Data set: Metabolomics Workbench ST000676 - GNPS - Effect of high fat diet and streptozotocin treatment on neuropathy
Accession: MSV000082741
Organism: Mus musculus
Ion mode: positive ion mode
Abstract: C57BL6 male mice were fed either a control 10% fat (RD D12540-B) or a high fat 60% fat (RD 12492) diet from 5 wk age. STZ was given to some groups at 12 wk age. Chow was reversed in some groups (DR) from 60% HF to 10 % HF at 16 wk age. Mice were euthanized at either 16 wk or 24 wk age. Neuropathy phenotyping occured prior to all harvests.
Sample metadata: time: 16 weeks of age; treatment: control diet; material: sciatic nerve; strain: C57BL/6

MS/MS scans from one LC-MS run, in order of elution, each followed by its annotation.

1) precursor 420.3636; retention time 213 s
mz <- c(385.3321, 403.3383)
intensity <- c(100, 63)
ion <- c("C23H45O4+ loss of H2O + NH3", "C23H47O5+ loss of NH3")
ID: C23H50NO5+; most likely C23H46O5 as [M+NH4]+. No structure assigned. (p = 0.95).
Chance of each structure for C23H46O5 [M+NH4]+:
- [3-hydroxy-2,2-bis(hydroxymethyl)propyl] octadecanoate, CCCCCCCCCCCCCCCCCC(=O)OCC(CO)(CO)CO (0.07)
- CC(C)CCCCCCCCCCCCCCC(=O)OCC(CO)(CO)CO (0.05)
- something else (0.88)

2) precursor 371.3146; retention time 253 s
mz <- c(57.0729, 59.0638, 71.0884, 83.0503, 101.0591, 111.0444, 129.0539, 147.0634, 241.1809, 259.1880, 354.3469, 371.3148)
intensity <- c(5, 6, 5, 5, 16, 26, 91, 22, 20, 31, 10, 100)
ion <- c(NA, NA, NA, NA, "C5H9O2+", "C6H7O2+", "C6H9O3+", NA, "C14H25O3+ loss of C8H18O", NA, NA, "precursor")
ID: Composition C22H43O4+; not identified further. Another ion of the same compound would help confirm this. (p = 0.96)

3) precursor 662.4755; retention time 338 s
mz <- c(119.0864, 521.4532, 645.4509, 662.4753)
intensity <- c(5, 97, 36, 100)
ion <- c("C9H11+", "C33H61O4+ loss of C2H8NO4P", "C35H66O8P+ loss of NH3", "precursor")
ID: phosphatidylethanolamine; PE 30:1; C35H68NO8P; [M+H]+.

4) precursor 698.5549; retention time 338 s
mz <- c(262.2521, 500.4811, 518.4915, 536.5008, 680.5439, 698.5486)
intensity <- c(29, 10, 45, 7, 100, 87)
ion <- c("C18H32N+", "C34H62NO+ loss of C6H14O7", NA, NA, "C40H74NO7+ loss of H2O", "precursor")
ID: [M+H]+ of C40H75NO8. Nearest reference: HexCer 18:2;O2/16:0; the fit is partial. Belongs to hexosylceramide.

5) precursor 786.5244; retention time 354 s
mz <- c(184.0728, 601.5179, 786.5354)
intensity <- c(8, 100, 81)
ion <- c(NA, "C39H69O4+ loss of C3H8NO6P", "precursor")
ID: [M+H]+ of PS 36:3, C42H76NO10P (rule-based lipid annotation).
